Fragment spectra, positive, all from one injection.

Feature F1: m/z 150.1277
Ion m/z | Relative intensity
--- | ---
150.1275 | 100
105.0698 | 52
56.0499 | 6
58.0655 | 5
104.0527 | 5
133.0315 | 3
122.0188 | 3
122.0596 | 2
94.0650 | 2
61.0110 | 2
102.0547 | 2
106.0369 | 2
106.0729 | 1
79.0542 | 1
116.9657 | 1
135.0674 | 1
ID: Composition C10H16N+; not identified further. Class: Benzene and substituted derivatives. Elutes at 59 s.
Annotated peaks: 150.1275 C10H16N+ precursor; 105.0698 C8H9+ (C2H7N lost); 58.0655 C3H8N+ (C7H8 lost); 56.0499 C3H6N+ (C7H10 lost)

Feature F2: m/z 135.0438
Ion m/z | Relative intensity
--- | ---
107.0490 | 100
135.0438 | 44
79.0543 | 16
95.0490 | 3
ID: Composition C8H7O2+; not identified further. Elutes at 51 s.
Annotated peaks: 135.0438 C8H7O2+ precursor; 107.0490 C7H7O+ (CO lost); 79.0543 C6H7+ (C2O2 lost)

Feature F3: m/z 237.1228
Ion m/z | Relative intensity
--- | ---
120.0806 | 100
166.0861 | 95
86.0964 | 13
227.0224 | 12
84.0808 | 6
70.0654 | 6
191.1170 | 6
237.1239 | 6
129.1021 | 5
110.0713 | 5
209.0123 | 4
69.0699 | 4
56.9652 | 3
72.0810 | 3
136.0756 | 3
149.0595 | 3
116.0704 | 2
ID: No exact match. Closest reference: Glycyl-L-phenylalanine, NCC(=O)NC(Cc1ccccc1)C(=O)O ([M+H]+ 223.1077), shifted by +14.0157 (+CH2). So [M+H]+ of C12H16N2O3. The link is tentative. Elutes at 52 s.
Annotated peaks: 237.1239 C12H17N2O3+ precursor; 191.1170 C11H15N2O+ (CH2O2 lost); 166.0861 C9H12NO2+ (C3H5NO lost); 149.0595 C9H9O2+ (C3H8N2O lost); 129.1021 C6H13N2O+ (C6H4O2 lost); 120.0806 C8H10N+ (C4H7NO3 lost); 86.0964 C5H12N+ (C7H5NO3 lost); 84.0808 C5H10N+ (C7H7NO3 lost); 72.0810 C4H10N+ (C8H7NO3 lost); 70.0654 C4H8N+ (C8H9NO3 lost); 69.0699 C5H9+ (C7H8N2O3 lost)

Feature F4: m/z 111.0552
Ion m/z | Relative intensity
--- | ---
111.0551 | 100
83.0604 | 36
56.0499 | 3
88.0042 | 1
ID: 1-Acetylimidazole, CC(=O)n1ccnc1; C5H6N2O, [M+H]+. No standard was run. Elutes at 50 s.
Ranked candidates for C5H6N2O [M+H]+: 1-Acetylimidazole, CC(=O)n1ccnc1 0.96; other 0.04
Annotated peaks: 111.0551 C5H7N2O+ precursor; 83.0604 C4H7N2+ (CO lost); 56.0499 C3H6N+ (C2HNO lost)

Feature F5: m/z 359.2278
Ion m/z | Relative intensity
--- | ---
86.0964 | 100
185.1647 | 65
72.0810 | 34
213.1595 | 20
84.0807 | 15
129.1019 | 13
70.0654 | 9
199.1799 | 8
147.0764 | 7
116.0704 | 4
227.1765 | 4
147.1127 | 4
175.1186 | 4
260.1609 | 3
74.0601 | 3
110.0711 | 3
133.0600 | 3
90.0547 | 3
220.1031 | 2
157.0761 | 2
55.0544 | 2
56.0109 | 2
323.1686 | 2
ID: Likely formula C16H30N4O5 ([M+H]+, ion C16H31N4O5+). Class: Polypeptides. Elutes at 53 s.
Annotated peaks: 213.1595 C11H21N2O2+ (C5H10N2O3 lost); 199.1799 C11H23N2O+ (C5H8N2O4 lost); 185.1647 C10H21N2O+ (C6H10N2O4 lost); 147.0764 C5H11N2O3+; 129.1019 C6H13N2O+; 116.0704 C5H10NO2+; 86.0964 C5H12N+; 84.0807 C5H10N+; 72.0810 C4H10N+; 70.0654 C4H8N+

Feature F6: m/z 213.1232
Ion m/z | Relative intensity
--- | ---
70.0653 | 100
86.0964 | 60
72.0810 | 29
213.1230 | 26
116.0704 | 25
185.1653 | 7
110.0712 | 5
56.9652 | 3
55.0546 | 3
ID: Likely formula C10H16N2O3 ([M+H]+, ion C10H17N2O3+). Class: Carboxylic acids and derivatives. Elutes at 56 s.
Ranked candidates for C10H16N2O3 [M+H]+: Pro-Pro, O=C(O)C1CCCN1C(=O)C1CCCN1 0.38; other 0.62
Annotated peaks: 213.1230 C10H17N2O3+ precursor; 116.0704 C5H10NO2+ (C5H7NO lost); 86.0964 C5H12N+ (C5H5NO3 lost); 72.0810 C4H10N+ (C6H7NO3 lost); 70.0653 C4H8N+ (C6H9NO3 lost)

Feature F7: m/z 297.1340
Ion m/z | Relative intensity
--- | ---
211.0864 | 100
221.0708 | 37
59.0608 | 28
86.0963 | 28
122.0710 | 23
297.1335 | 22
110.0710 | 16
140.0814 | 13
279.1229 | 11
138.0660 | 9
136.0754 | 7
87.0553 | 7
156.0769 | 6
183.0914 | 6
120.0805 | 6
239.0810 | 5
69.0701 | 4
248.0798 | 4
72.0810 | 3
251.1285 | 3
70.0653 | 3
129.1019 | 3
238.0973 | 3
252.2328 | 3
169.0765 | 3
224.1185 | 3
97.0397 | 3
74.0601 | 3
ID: Likely formula C16H16N4O2 ([M+H]+, ion C16H17N4O2+). Elutes at 47 s.
Annotated peaks: 297.1335 C16H17N4O2+ precursor; 279.1229 C16H15N4O+ (H2O lost); 239.0810 C14H11N2O2+ (C2H6N2 lost); 221.0708 C14H9N2O+ (C2H8N2O lost); 211.0864 C13H11N2O+ (C3H6N2O lost); 183.0914 C12H11N2+ (C4H6N2O2 lost); 156.0769 C6H10N3O2+ (C10H7N lost); 140.0814 C6H10N3O+ (C10H7NO lost); 138.0660 C6H8N3O+ (C10H9NO lost); 136.0754 C8H10NO+ (C8H7N3O lost); 122.0710 C6H8N3+ (C10H9NO2 lost); 120.0805 C8H10N+ (C8H7N3O2 lost); 110.0710 C5H8N3+ (C11H9NO2 lost); 87.0553 C3H7N2O+; 59.0608 C2H7N2+

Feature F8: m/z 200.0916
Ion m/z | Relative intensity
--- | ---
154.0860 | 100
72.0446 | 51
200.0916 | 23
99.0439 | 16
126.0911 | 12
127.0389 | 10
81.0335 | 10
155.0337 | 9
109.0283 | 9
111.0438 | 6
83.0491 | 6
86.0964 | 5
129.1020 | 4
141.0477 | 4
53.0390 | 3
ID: Likely formula C9H13NO4 ([M+H]+, ion C9H14NO4+). Elutes at 63 s.
Annotated peaks: 200.0916 C9H14NO4+ precursor; 155.0337 C7H7O4+ (C2H7N lost); 154.0860 C8H12NO2+ (CH2O2 lost); 127.0389 C6H7O3+ (C3H7NO lost); 126.0911 C7H12NO+ (C2H2O3 lost); 111.0438 C6H7O2+ (C3H7NO2 lost); 109.0283 C6H5O2+ (C3H9NO2 lost); 99.0439 C5H7O2+ (C4H7NO2 lost); 86.0964 C5H12N+ (C4H2O4 lost); 83.0491 C5H7O+ (C4H7NO3 lost); 81.0335 C5H5O+ (C4H9NO3 lost); 72.0446 C3H6NO+ (C6H8O3 lost)

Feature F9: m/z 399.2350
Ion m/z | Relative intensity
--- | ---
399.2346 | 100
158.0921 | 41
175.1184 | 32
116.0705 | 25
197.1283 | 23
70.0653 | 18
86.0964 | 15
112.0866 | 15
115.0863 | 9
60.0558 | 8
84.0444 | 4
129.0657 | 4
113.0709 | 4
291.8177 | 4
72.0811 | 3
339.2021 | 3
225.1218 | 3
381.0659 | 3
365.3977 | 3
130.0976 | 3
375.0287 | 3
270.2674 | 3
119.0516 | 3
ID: Likely formula C17H30N6O5 ([M+H]+, ion C17H31N6O5+). Class: Polypeptides. Elutes at 45 s.
Ranked candidates for C17H30N6O5 [M+H]+: CC(C)CC(NC(=O)C1CCC(=O)N1)C(=O)NC(CCCN=C(N)N)C(=O)O 0.45; Pyroglutamylisoleucylarginine, CCC(C)C(NC(=O)C1CCC(=O)N1)C(=O)NC(CCCN=C(N)N)C(=O)O 0.12; other 0.43
Annotated peaks: 399.2346 C17H31N6O5+ precursor; 339.2021 C16H27N4O4+ (CH4N2O lost); 197.1283 C10H17N2O2+; 175.1184 C6H15N4O2+; 158.0921 C6H12N3O2+; 130.0976 C5H12N3O+; 129.0657 C5H9N2O2+; 116.0705 C5H10NO2+; 115.0863 C5H11N2O+; 113.0709 C5H9N2O+; 112.0866 C5H10N3+; 86.0964 C5H12N+; 84.0444 C4H6NO+; 72.0811 C4H10N+; 70.0653 C4H8N+

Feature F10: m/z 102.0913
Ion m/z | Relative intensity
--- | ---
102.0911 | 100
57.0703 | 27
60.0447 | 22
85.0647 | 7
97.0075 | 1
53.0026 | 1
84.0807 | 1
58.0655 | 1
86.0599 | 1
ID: Composition C5H12NO+; not identified further. Elutes at 45 s.
Annotated peaks: 102.0911 C5H12NO+ precursor; 85.0647 C5H9O+ (NH3 lost); 60.0447 C2H6NO+ (C3H6 lost); 57.0703 C4H9+ (CH3NO lost)

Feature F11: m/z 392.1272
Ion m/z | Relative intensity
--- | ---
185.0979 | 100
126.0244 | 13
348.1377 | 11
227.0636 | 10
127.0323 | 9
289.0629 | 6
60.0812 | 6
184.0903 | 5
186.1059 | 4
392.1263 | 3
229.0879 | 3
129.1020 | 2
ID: Formula only (level 4): C18H21N3O5S, [M+H]+. Elutes at 57 s.
Annotated peaks: 392.1263 C18H22N3O5S+ precursor; 348.1377 C17H22N3O3S+ (CO2 lost); 289.0629 C14H13N2O3S+ (C4H9NO2 lost); 227.0636 C13H11N2S+ (C5H11NO5 lost); 186.1059 C8H16N3S+; 184.0903 C8H14N3S+; 127.0323 C5H7N2S+; 126.0244 C5H6N2S+•; 60.0812 C3H10N+

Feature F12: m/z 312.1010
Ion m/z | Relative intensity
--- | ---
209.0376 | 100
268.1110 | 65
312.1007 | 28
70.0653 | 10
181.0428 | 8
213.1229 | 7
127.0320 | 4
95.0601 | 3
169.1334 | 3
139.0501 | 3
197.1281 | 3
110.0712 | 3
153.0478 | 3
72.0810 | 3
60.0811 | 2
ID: Composition C13H18N3O4S+; not identified further. Elutes at 45 s.
Annotated peaks: 312.1007 C13H18N3O4S+ precursor; 268.1110 C12H18N3O2S+ (CO2 lost); 213.1229 C10H17N2O3+ (C3HNOS lost); 209.0376 C9H9N2O2S+ (C4H9NO2 lost); 181.0428 C8H9N2OS+ (C5H9NO3 lost); 70.0653 C4H8N+

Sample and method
Source given for the study: environmental samples
Instrument: Q Exactive
Study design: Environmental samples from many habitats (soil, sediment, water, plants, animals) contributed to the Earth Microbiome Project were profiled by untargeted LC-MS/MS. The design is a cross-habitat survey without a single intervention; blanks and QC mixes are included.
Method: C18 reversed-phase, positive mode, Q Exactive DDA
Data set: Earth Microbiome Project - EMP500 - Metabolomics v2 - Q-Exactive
